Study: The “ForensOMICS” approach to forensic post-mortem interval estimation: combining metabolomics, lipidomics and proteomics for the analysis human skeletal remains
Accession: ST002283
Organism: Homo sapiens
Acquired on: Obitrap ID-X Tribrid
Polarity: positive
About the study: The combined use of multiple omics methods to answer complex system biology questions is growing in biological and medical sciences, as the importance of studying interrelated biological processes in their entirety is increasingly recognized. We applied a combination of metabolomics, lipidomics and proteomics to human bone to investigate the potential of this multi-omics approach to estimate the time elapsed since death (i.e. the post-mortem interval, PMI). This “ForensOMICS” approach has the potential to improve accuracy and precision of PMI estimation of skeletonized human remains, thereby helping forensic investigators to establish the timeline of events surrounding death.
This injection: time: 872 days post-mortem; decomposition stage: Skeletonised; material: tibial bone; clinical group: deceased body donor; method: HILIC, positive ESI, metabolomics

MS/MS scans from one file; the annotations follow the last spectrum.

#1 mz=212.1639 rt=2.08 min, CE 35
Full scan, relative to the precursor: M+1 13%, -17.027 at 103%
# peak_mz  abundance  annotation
184.1691  100.0  C11H22NO+ loss of CO
71.0852  70.5  C5H11+ loss of C7H11NO2
57.0696  62.4  C4H9+ loss of C8H13NO2
69.0696  54.5  C5H9+ loss of C7H13NO2
212.1640  45.8  precursor
55.0540  33.8  C4H7+ loss of C8H15NO2
156.1015  30.7  C8H14NO2+ loss of C4H8
110.0960  28.9  C7H12N+ loss of C5H10O2
88.1117  25.1  C5H14N+ loss of C7H8O2
81.0695  22.4  C6H9+ loss of C6H13NO2
124.1116  21.3  C8H14N+ loss of C4H8O2
79.0538  20.5  C6H7+ loss of C6H15NO2
99.0802  19.4  C6H11O+ loss of C6H11NO
83.0852  19.0  C6H11+ loss of C6H11NO2
138.0908  18.9  C8H12NO+ loss of C4H10O
197.1320  15.9
74.0961  14.1  C4H12N+ loss of C8H10O2
96.0802  12.8  C6H10N+ loss of C6H12O2
142.0855  12.7  C7H12NO2+ loss of C5H10
67.0540  11.6  C5H7+ loss of C7H15NO2
93.0694  11.3  C7H9+ loss of C5H13NO2
124.0753  11.2  C7H10NO+ loss of C5H12O
#2 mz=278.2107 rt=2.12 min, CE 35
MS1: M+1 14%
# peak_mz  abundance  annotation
278.2108  100.0  precursor
260.2002  61.7  C17H26NO+ loss of H2O
232.2054  13.2  C16H26N+ loss of CH2O2
106.0647  11.8  C7H8N+ loss of C10H20O2
149.1194  6.7  C10H15N+•
162.1272  4.4  C11H16N+ loss of C6H12O2
176.1428  3.3  C12H18N+ loss of C5H10O2
163.1351  2.5
260.1645  2.5
79.0539  2.1
93.0694  2.0
107.0852  1.6
67.0539  1.5
95.0852  1.5
120.0804  1.5
190.1587  1.4
81.0695  1.3
#3 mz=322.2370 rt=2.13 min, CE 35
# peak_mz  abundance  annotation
306.2057  100.0  C18H28NO3+ loss of CH4
288.1952  27.2  C18H26NO2+ loss of CH6O
90.0546  11.8  C3H8NO2+
81.0695  7.8  C6H9+
122.0596  6.0  C7H8NO+
67.0539  4.7  C5H7+
95.0851  4.3  C7H11+
136.0752  4.2  C8H10NO+ loss of C11H22O2
204.1378  4.1  C13H18NO+ loss of C6H14O2
306.2420  4.1
260.2001  3.8
109.1007  3.4
190.1219  3.0
69.0696  2.7
178.1220  2.7
217.1945  2.4
179.1299  2.3
278.2294  2.3
98.0596  2.3
192.1377  2.3
93.0695  2.2
123.0675  2.1
#4 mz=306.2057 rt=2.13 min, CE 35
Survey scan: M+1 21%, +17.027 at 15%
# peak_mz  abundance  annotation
288.1950  100.0  C18H26NO2+ loss of H2O
306.2056  84.3  precursor
162.0906  9.5  C10H12NO+ loss of C8H16O2
134.0957  9.4  C9H12N+ loss of C9H16O3
270.1844  8.2  C18H24NO+ loss of 2 H2O
146.0957  7.0  C10H12N+ loss of C8H16O3
145.0878  6.8
260.2001  6.5  C17H26NO+ loss of CH2O2
130.0644  4.8  C9H8N+ loss of C9H20O3
120.0801  4.0  C8H10N+ loss of C10H18O3
131.0723  3.8
242.1895  3.3
158.0957  3.3
172.1113  2.7
107.0723  2.7
159.1036  2.6
190.1219  2.6
132.0800  2.5
244.2054  2.1
121.0879  2.1
#5 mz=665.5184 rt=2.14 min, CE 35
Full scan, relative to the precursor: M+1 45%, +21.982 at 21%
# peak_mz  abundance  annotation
279.2313  100.0  C18H31O2+
297.2418  83.2  C18H33O3+
81.0696  17.9  C6H9+
95.0852  16.9  C7H11+
315.2524  16.7  C18H35O4+
261.2208  11.6  C18H29O+
123.1164  9.4  C9H15+
109.1008  8.1  C8H13+
333.2629  7.4  C18H37O5+
149.1320  6.3  C11H17+
243.2102  6.1  C18H27+
137.1321  6.1  C10H17+
195.1375  5.6  C12H19O2+
113.0957  5.5  C7H13O+
85.1009  5.1  C6H13+
133.1008  5.1  C10H13+
121.1008  4.7  C9H13+
93.0695  4.1  C7H9+
135.1164  3.8
107.0851  3.8
173.1320  3.0
147.1164  2.9
#6 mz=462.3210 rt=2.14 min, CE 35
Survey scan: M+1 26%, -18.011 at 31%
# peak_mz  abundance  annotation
462.3208  100.0  precursor
444.3101  11.0  C27H42NO4+ loss of H2O
249.1715  3.5  C15H23NO2+•
177.1505  3.2  C12H19N+•
426.2998  2.4  C27H40NO3+ loss of 2 H2O
120.0803  2.3  C8H10N+
190.1584  1.7  C13H20N+
276.1948  1.7  C17H26NO2+ loss of C10H18O3
304.2263  1.6  C19H30NO2+ loss of C8H14O3
262.1792  1.5  C16H24NO2+
182.0804  1.3  C9H12NO3+
416.3155  1.1  C26H42NO3+ loss of CH2O2
342.2060  1.1
134.0961  1.0  C9H12N+
121.0880  0.9
398.3037  0.9  C26H40NO2+ loss of CH2O2 + H2O
346.2368  0.8  C21H32NO3+ loss of C6H12O2
204.1737  0.8  C14H22N+
232.2057  0.8  C16H26N+
360.2161  0.8  C21H30NO4+ loss of C6H14O
290.2106  0.8  C18H28NO2+ loss of C9H16O3
277.2152  0.7  C18H29O2+ loss of C9H15NO3
#7 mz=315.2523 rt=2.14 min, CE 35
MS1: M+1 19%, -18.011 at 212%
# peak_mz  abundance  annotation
81.0695  100.0  C6H9+
95.0851  82.0  C7H11+
279.2310  76.5  C18H31O2+ loss of 2 H2O
67.0539  76.2  C5H7+
109.1007  31.3  C8H13+
93.0694  30.0  C7H9+
85.1008  27.5  C6H13+
123.1163  25.4  C9H15+ loss of C9H20O4
113.0956  21.8  C7H13O+
69.0695  21.2  C5H9+
133.1006  21.2  C10H13+ loss of C8H22O4
121.1007  20.2  C9H13+ loss of C9H22O4
149.1319  20.2  C11H17+ loss of C7H18O4
107.0850  19.5  C8H11+
261.2205  15.7  C18H29O+ loss of 3 H2O
135.1162  14.7  C10H15+ loss of C8H20O4
79.0538  14.1  C6H7+
83.0851  13.9  C6H11+
137.1319  13.1  C10H17+ loss of C8H18O4
195.1374  11.9
91.0538  11.8  C7H7+
131.0850  10.9  C10H11+ loss of C8H24O4
#8 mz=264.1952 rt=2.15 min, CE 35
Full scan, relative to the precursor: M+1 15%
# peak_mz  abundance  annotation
264.1952  100.0  precursor
246.1847  67.4  C16H24NO+ loss of H2O
218.1898  17.3  C15H24N+ loss of CH2O2
106.0647  14.2  C7H8N+ loss of C9H18O2
149.1194  8.0  C10H15N+•
162.1273  4.9  C11H16N+ loss of C5H10O2
120.0803  3.9  C8H10N+ loss of C8H16O2
175.1351  2.3
135.1038  2.2
176.1429  2.1
148.1116  1.7
163.1351  1.4
#9 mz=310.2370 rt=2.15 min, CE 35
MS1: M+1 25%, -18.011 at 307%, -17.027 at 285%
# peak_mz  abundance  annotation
310.2362  100.0  precursor
292.2263  65.9  C18H30NO2+ loss of H2O
264.2318  7.4  C17H30NO+ loss of CH2O2
138.1272  6.8  C9H16N+ loss of C9H16O3
95.0851  6.8  C7H11+
80.0491  6.4  C5H6N+
81.0695  5.3  C6H9+
68.0491  5.0  C4H6N+
67.0539  4.9  C5H7+
107.0851  4.0  C8H11+
292.1903  4.0
264.1955  3.9  C16H26NO2+ loss of C2H6O
93.0696  3.3  C7H9+
192.1377  3.2  C12H18NO+ loss of C6H14O2
109.1006  3.2  C8H13+
82.0648  2.7  C5H8N+
69.0696  2.7  C5H9+
76.0389  2.6
274.2055  2.6
91.0538  2.4
83.0852  2.3
71.0852  2.0
#10 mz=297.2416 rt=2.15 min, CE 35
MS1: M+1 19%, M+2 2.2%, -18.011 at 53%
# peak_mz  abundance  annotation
81.0695  100.0  C6H9+
95.0851  79.4  C7H11+
67.0539  68.3  C5H7+
279.2313  61.2  C18H31O2+ loss of H2O
109.1007  36.5  C8H13+ loss of C10H20O3
69.0696  35.8  C5H9+
93.0695  29.9  C7H9+
121.1007  27.9  C9H13+ loss of C9H20O3
85.1008  27.2  C6H13+
113.0956  26.8  C7H13O+ loss of C11H20O2
123.1163  23.5  C9H15+ loss of C9H18O3
261.2207  20.5  C18H29O+ loss of 2 H2O
133.1007  20.1  C10H13+ loss of C8H20O3
107.0852  19.9  C8H11+ loss of C10H22O3
79.0539  18.6  C6H7+
149.1322  17.8  C11H17+ loss of C7H16O3
83.0852  13.1  C6H11+
135.1163  12.5  C10H15+ loss of C8H18O3
91.0539  12.4  C7H7+
243.2104  11.8  C18H27+ loss of 3 H2O
131.0849  11.2  C10H11+ loss of C8H22O3
57.0696  10.5  C4H9+
#11 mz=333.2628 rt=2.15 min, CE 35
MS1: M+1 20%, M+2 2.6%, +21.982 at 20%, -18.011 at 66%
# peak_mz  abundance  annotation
81.0695  100.0  C6H9+
279.2310  97.4  C18H31O2+ loss of 3 H2O
95.0850  78.7  C7H11+
67.0539  69.4  C5H7+
109.1007  34.0  C8H13+
93.0694  26.9  C7H9+
123.1162  23.4  C9H15+
69.0695  21.4  C5H9+
121.1006  19.1  C9H13+
107.0850  16.7  C8H11+
85.1008  16.5  C6H13+
261.2203  15.9  C18H29O+ loss of H8O4
113.0956  15.8  C7H13O+
133.1006  15.7  C10H13+
149.1318  11.6  C11H17+ loss of C7H20O5
79.0538  10.9  C6H7+
91.0538  10.8  C7H7+
137.1320  10.6  C10H17+ loss of C8H20O5
135.1163  10.5  C10H15+ loss of C8H22O5
83.0851  10.2  C6H11+
159.1162  9.8  C12H15+ loss of C6H22O5
243.2098  9.2  C18H27+ loss of H10O5
#12 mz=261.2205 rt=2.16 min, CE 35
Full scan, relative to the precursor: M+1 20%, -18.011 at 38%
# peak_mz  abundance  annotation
261.2207  100.0  precursor
243.2101  92.2  C18H27+ loss of H2O
93.0695  60.9  C7H9+ loss of C11H20O
81.0695  60.2  C6H9+ loss of C12H20O
95.0851  56.6  C7H11+ loss of C11H18O
131.0851  52.3  C10H11+ loss of C8H18O
67.0539  45.7  C5H7+ loss of C13H22O
121.1007  45.6  C9H13+ loss of C9H16O
145.1008  44.7  C11H13+ loss of C7H16O
133.1007  40.3  C10H13+ loss of C8H16O
107.0852  39.5  C8H11+ loss of C10H18O
91.0539  38.7  C7H7+ loss of C11H22O
79.0539  37.8  C6H7+ loss of C12H22O
147.1163  36.2  C11H15+ loss of C7H14O
105.0695  33.9  C8H9+ loss of C10H20O
55.0540  29.5  C4H7+
159.1164  29.4  C12H15+ loss of C6H14O
119.0851  26.3  C9H11+ loss of C9H18O
135.1162  25.3  C10H15+ loss of C8H14O
69.0696  24.6  C5H9+ loss of C13H20O
161.1319  21.8  C12H17+ loss of C6H12O
173.1319  21.4  C13H17+ loss of C5H12O
#13 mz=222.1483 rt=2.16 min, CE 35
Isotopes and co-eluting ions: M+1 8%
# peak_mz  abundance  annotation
204.1375  100.0  C13H18NO+ loss of H2O
222.1480  72.1  precursor
176.1428  31.8  C12H18N+ loss of CH2O2
93.0569  29.9  C6H7N+•
106.0647  20.7  C7H8N+ loss of C6H12O2
120.0803  12.0  C8H10N+ loss of C5H10O2
134.0959  5.3  C9H12N+ loss of C4H8O2
94.0648  5.1  C6H8N+ loss of C7H12O2
105.0695  4.7  C8H9+ loss of C5H11NO2
110.0596  3.7
118.0647  3.5
107.0726  2.7
133.0881  2.5
119.0725  2.4
186.1271  2.3
#14 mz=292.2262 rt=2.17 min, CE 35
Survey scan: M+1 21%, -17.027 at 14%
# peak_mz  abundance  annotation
292.2264  100.0  precursor
274.2157  42.9  C18H28NO+ loss of H2O
246.2208  6.3  C17H28N+ loss of CH2O2
120.0801  5.3  C8H10N+ loss of C10H20O2
163.1349  3.3
176.1426  2.7  C12H18N+ loss of C6H12O2
107.0723  2.3
190.1583  1.1
134.0961  0.9
#15 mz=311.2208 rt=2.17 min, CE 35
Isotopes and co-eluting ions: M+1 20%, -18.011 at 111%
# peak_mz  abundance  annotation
95.0852  100.0  C7H11+
81.0696  99.0  C6H9+
275.2001  91.2  C18H27O2+ loss of 2 H2O
93.0695  71.8  C7H9+
109.1007  71.7  C8H13+
293.2105  70.8  C18H29O3+ loss of H2O
67.0539  68.7  C5H7+
79.0539  54.5  C6H7+
83.0852  53.9  C6H11+
107.0852  51.5  C8H11+
133.1007  45.7  C10H13+ loss of C8H18O4
119.0851  45.2  C9H11+ loss of C9H20O4
121.1007  45.1  C9H13+ loss of C9H18O4
91.0538  44.7  C7H7+
105.0695  44.6  C8H9+
111.0800  43.2  C7H11O+
69.0696  41.9  C5H9+
147.1165  37.1  C11H15+ loss of C7H16O4
135.1165  34.4  C10H15+ loss of C8H16O4
145.1007  28.8  C11H13+ loss of C7H18O4
123.0800  27.6  C8H11O+ loss of C10H20O3
131.0851  26.3  C10H11+ loss of C8H20O4
#16 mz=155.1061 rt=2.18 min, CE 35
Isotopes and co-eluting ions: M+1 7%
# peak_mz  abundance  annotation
67.0539  100.0  C5H7+ loss of C4H8O2
55.0540  34.3  C4H7+ loss of C5H8O2
109.1007  25.4  C8H13+ loss of CH2O2
81.0695  15.8  C6H9+ loss of C3H6O2
91.0538  5.5  C7H7+ loss of C2H8O2
83.0852  5.2  C6H11+ loss of C3H4O2
79.0539  4.5  C6H7+ loss of C3H8O2
59.0488  4.3  C3H7O+ loss of C6H8O
57.0332  3.9
65.0383  3.3
69.0696  2.9
57.0696  2.7
71.0488  2.6
95.0851  2.1
#17 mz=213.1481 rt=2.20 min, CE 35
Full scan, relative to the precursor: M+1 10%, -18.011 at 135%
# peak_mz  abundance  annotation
81.0695  100.0  C6H9+ loss of C6H12O3
67.0539  80.8  C5H7+ loss of C7H14O3
93.0695  62.0  C7H9+ loss of C5H12O3
149.1320  42.5  C11H17+ loss of CH2O2 + H2O
79.0539  40.8  C6H7+ loss of C6H14O3
91.0538  38.1  C7H7+ loss of C5H14O3
107.0851  33.4  C8H11+ loss of C4H10O3
55.0540  31.9  C4H7+ loss of C8H14O3
135.1163  30.5  C10H15+ loss of C2H6O3
95.0851  28.9  C7H11+ loss of C5H10O3
69.0695  26.0  C5H9+ loss of C7H12O3
83.0851  15.2  C6H11+ loss of C6H10O3
133.1006  15.1  C10H13+ loss of C2H8O3
159.1165  14.9  C12H15+ loss of 3 H2O
121.1006  14.5  C9H13+ loss of C3H8O3
95.0487  13.2  C6H7O+ loss of C6H14O2
97.0643  12.8  C6H9O+ loss of C6H12O2
105.0695  11.5  C8H9+ loss of C4H12O3
131.0849  11.3  C10H11+ loss of C2H10O3
195.1377  11.0  C12H19O2+ loss of H2O
111.0800  10.2  C7H11O+ loss of C5H10O2
57.0332  10.0  C3H5O+ loss of C9H16O2
#18 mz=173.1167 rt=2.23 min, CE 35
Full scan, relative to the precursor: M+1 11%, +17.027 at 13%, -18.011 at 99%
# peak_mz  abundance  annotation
67.0539  100.0  C5H7+ loss of C4H10O3
109.1008  62.7  C8H13+ loss of CH2O2 + H2O
55.0540  26.9  C4H7+ loss of C5H10O3
81.0695  13.2  C6H9+ loss of C3H8O3
83.0852  7.6  C6H11+ loss of C3H6O3
59.0489  5.8  C3H7O+ loss of C6H10O2
155.1062  5.2  C9H15O2+ loss of H2O
173.1167  5.1  precursor
57.0332  4.9  C3H5O+ loss of C6H12O2
91.0539  4.9  C7H7+ loss of C2H10O3
71.0488  3.6  C4H7O+ loss of C5H10O2
95.0851  3.5  C7H11+ loss of C2H6O3
119.0851  2.9  C9H11+ loss of 3 H2O
85.0644  2.8  C5H9O+ loss of C4H8O2
79.0539  2.6  C6H7+ loss of C3H10O3
111.0800  2.4  C7H11O+ loss of C2H6O2
137.0955  2.3  C9H13O+ loss of 2 H2O
93.0696  2.3  C7H9+ loss of C2H8O3
69.0696  2.2  C5H9+ loss of C4H8O3
131.0850  2.0
#19 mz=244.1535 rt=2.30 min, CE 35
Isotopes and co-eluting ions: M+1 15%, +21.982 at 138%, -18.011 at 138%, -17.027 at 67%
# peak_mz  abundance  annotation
111.0436  100.0  C6H7O2+ loss of C6H15NO2
181.1217  80.0  C11H17O2+ loss of CH5NO2
191.1060  70.5  C12H15O2+ loss of 2 H2O + NH3
163.1112  57.1  C11H15O+ loss of CH7NO3
227.1271  46.0  C12H19O4+ loss of NH3
83.0488  42.3  C5H7O+ loss of C7H15NO3
153.1268  34.4  C10H17O+ loss of C2H5NO3
111.0800  27.3  C7H11O+ loss of C5H11NO3
209.1165  27.1  C12H17O3+ loss of H2O + NH3
67.0539  26.9
135.1164  22.8  C10H15+ loss of C2H7NO4
93.0695  21.4  C7H9+ loss of C5H13NO4
145.1007  20.2  C11H13+ loss of CH9NO4
55.0176  19.4
79.0539  17.1  C6H7+ loss of C6H15NO4
81.0696  16.7
121.1008  16.2  C9H13+ loss of C3H9NO4
109.1008  14.4  C8H13+ loss of C4H9NO4
107.0851  14.4  C8H11+ loss of C4H11NO4
55.0540  13.3
173.0954  11.4  C12H13O+ loss of H9NO3
208.1326  10.2
#20 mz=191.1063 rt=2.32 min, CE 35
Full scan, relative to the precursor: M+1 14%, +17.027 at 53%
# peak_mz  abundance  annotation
163.1113  100.0  C11H15O+ loss of CO
93.0695  95.0  C7H9+ loss of C5H6O2
79.0539  87.0  C6H7+ loss of C6H8O2
145.1008  79.6  C11H13+ loss of CH2O2
107.0851  62.5  C8H11+ loss of C4H4O2
91.0538  58.6  C7H7+ loss of C5H8O2
121.1007  57.9  C9H13+ loss of C3H2O2
191.1062  57.2  precursor
67.0539  51.9  C5H7+ loss of C7H8O2
131.0850  51.2  C10H11+ loss of C2H4O2
173.0956  41.6  C12H13O+ loss of H2O
135.1164  38.1  C10H15+ loss of C2O2
117.0694  36.8  C9H9+ loss of C3H6O2
81.0695  35.7  C6H9+ loss of C6H6O2
55.0176  33.3  C3H3O+ loss of C9H12O
119.0852  30.9  C9H11+ loss of C3H4O2
105.0695  28.4  C8H9+ loss of C4H6O2
95.0488  27.7  C6H7O+ loss of C6H8O
149.0954  21.6  C10H13O+ loss of C2H2O
129.0693  20.4  C10H9+ loss of C2H6O2
121.0643  17.2  C8H9O+ loss of C4H6O
109.0643  14.4  C7H9O+ loss of C5H6O
#21 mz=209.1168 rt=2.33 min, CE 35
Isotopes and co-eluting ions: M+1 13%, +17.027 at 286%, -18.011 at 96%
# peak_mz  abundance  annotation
111.0436  100.0  C6H7O2+ loss of C6H10O
83.0488  92.2  C5H7O+ loss of C7H10O2
55.0176  61.9  C3H3O+ loss of C9H14O2
67.0539  44.5  C5H7+ loss of C7H10O3
153.1269  38.0  C10H17O+ loss of C2O2
93.0694  33.5  C7H9+ loss of C5H8O3
163.1112  33.0  C11H15O+ loss of CH2O2
111.0799  29.4  C7H11O+ loss of C5H6O2
79.0538  28.5  C6H7+ loss of C6H10O3
55.0540  24.8  C4H7+ loss of C8H10O3
135.1163  22.9  C10H15+ loss of C2H2O3
81.0695  22.6  C6H9+ loss of C6H8O3
107.0851  20.3  C8H11+ loss of C4H6O3
181.1217  19.9  C11H17O2+ loss of CO
97.0643  18.7  C6H9O+ loss of C6H8O2
91.0538  18.5  C7H7+ loss of C5H10O3
121.1007  17.7  C9H13+ loss of C3H4O3
145.1008  17.4  C11H13+ loss of CH2O2 + H2O
191.1059  14.1  C12H15O2+ loss of H2O
95.0851  12.2  C7H11+ loss of C5H6O3
131.0851  11.8  C10H11+ loss of C2H6O3
119.0851  11.0  C9H11+ loss of C3H6O3
#22 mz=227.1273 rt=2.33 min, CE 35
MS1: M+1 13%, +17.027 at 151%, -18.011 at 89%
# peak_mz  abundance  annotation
111.0436  100.0  C6H7O2+ loss of C6H12O2
83.0488  62.7  C5H7O+ loss of C7H12O3
163.1112  35.9  C11H15O+ loss of CH2O2 + H2O
81.0696  34.5  C6H9+ loss of C6H10O4
55.0176  33.2  C3H3O+ loss of C9H16O3
181.1217  30.7  C11H17O2+ loss of CH2O2
67.0539  28.5  C5H7+ loss of C7H12O4
153.1269  25.9  C10H17O+ loss of C2H2O3
111.0800  25.7  C7H11O+ loss of C5H8O3
191.1060  23.7  C12H15O2+ loss of 2 H2O
79.0539  21.2  C6H7+ loss of C6H12O4
93.0695  20.7  C7H9+ loss of C5H10O4
145.1006  18.1  C11H13+ loss of CH6O4
55.0540  17.2  C4H7+ loss of C8H12O4
182.1252  17.0
135.1163  16.8  C10H15+ loss of C2H4O4
121.1007  14.0  C9H13+ loss of C3H6O4
209.1362  13.2
131.0851  12.4  C10H11+ loss of C2H8O4
192.1095  12.4
112.0470  11.7
107.0851  11.4  C8H11+ loss of C4H8O4
#23 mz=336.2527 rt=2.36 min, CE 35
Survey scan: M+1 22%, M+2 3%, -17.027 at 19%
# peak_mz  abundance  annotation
336.2522  100.0  precursor
318.2417  38.3  C20H32NO2+ loss of H2O
290.2469  5.9  C19H32NO+ loss of CH2O2
136.0750  4.5  C8H10NO+
179.1296  3.4
122.0594  2.3  C7H8NO+
192.1379  2.0  C12H18NO+ loss of C8H16O2
318.2070  1.6
123.0672  0.8
150.0909  0.8
#24 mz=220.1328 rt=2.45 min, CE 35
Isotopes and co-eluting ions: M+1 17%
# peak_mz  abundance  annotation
220.1326  100.0  precursor
118.0646  28.3  C8H8N+ loss of C5H10O2
119.0724  24.3  C8H9N+•
184.1114  10.3  C13H14N+ loss of 2 H2O
202.1218  7.4  C13H16NO+ loss of H2O
142.0647  2.1  C10H8N+ loss of C3H10O2
120.0803  2.0  C8H10N+ loss of C5H8O2
132.0803  1.9  C9H10N+ loss of C4H8O2
174.1269  1.5  C12H16N+ loss of CH2O2
152.1022  1.1
180.9283  1.0
64.0044  1.0
#25 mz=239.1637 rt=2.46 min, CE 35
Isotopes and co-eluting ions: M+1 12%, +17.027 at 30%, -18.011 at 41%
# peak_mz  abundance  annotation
89.0593  100.0
95.0851  63.5  C7H11+ loss of C7H12O3
81.0696  42.1  C6H9+ loss of C8H14O3
55.0540  40.4  C4H7+ loss of C10H16O3
79.0539  39.6  C6H7+ loss of C8H16O3
133.0855  36.7
161.1320  34.5  C12H17+ loss of C2H6O3
93.0694  31.7  C7H9+ loss of C7H14O3
67.0540  31.3  C5H7+ loss of C9H16O3
107.0854  29.2  C8H11+ loss of C6H12O3
91.0539  29.0  C7H7+ loss of C7H16O3
119.0850  27.4  C9H11+ loss of C5H12O3
69.0696  25.4  C5H9+ loss of C9H14O3
221.1533  22.0  C14H21O2+ loss of H2O
109.0643  21.3  C7H9O+ loss of C7H14O2
105.0694  20.8  C8H9+ loss of C6H14O3
121.1007  18.6  C9H13+ loss of C5H10O3
95.0488  17.8  C6H7O+ loss of C8H16O2
175.1473  16.8  C13H19+ loss of CH2O2 + H2O
135.1161  14.8  C10H15+ loss of C4H8O3
143.0847  14.4  C11H11+ loss of C3H12O3
151.9295  14.0

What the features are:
1 (212.1639): Ion formula C12H22NO2+; adduct and structure open. Confidence 1.00.
2 (278.2107): Ion C17H28NO2+, likely [M+H]+ of C17H27NO2; structure open.
Candidates for C17H27NO2 [M+H]+, with the chance of each: CCCCc1ccc(CCCCCCCC(=O)O)nc1 (in silico), p=12%; other, p=88%
3 (322.2370): Ion C19H32NO3+, likely [M+H]+ of C19H31NO3; structure open.
4 (306.2057): Ion formula C18H28NO3+; adduct and structure open. Confidence 1.00.
5 (665.5184): Ion C36H73O10+, likely [2M+H]+ of C18H36O5; structure open. This ion alone may not settle the call.
6 (462.3210): Level 4: C27H44NO5+.
7 (315.2523): Ion formula C18H35O4+; adduct and structure open.
8 (264.1952): Ion C16H26NO2+, likely [M+H]+ of C16H25NO2; structure open. Confidence 0.94.
Candidates for C16H25NO2 [M+H]+, with the chance of each: 11-pyridin-4-ylundecanoic acid, O=C(O)CCCCCCCCCCc1ccncc1, p=10%; 11-pyridin-2-ylundecanoic acid, O=C(O)CCCCCCCCCCc1ccccn1, p=9%; other, p=81%
9 (310.2370): Ion formula C18H32NO3+; adduct and structure open. Confidence 0.99.
10 (297.2416): Ion formula C18H33O3+; adduct and structure open. Confidence 1.00. Possibly an in-source product of 5.
11 (333.2628): Ion formula C18H37O5+; adduct and structure open.
12 (261.2205): Ion formula C18H29O+; adduct and structure open. Class: Fatty Acyls.
13 (222.1483): Ion formula C13H20NO2+; adduct and structure open. Confidence 1.00.
14 (292.2262): Ion formula C18H30NO2+; adduct and structure open. Confidence 1.00.
15 (311.2208): Ion formula C18H31O4+; adduct and structure open. Class: Fatty Acyls. Confidence 1.00.
16 (155.1061): Ion formula C9H15O2+; adduct and structure open.
17 (213.1481): Ion formula C12H21O3+; adduct and structure open. Confidence 1.00.
18 (173.1167): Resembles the [M+H]+ spectrum of FA 9:2 (m/z 155.1067); the precursor differs by +H2O. 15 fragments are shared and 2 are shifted. Ion formula C9H17O3+. Probably water added: a hydrated form, or a less dehydrated ion of the same compound; the site is not known. The scaffold is a hypothesis.
19 (244.1535): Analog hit: 4-Oxododecanedioic acid | O=C(O)CCCCCCCC(=O)CCC(=O)O | [M+NH4]+ | delta -18.0106 | -H2O. (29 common, 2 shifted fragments) Ion formula C12H22NO4+. The formula is firmer than the structure.
20 (191.1063): Ion formula C12H15O2+; adduct and structure open. Confidence 1.00.
21 (209.1168): Ion formula C12H17O3+; adduct and structure open.
22 (227.1273): Ion formula C12H19O4+; adduct and structure open. Confidence 1.00.
23 (336.2527): Ion C20H34NO3+, likely [M+H]+ of C20H33NO3; structure open.
24 (220.1328): Ion C13H18NO2+, likely [M+H]+ of C13H17NO2; structure open. Class: Pyridines and derivatives.
25 (239.1637): Ion formula C14H23O3+; adduct and structure open.
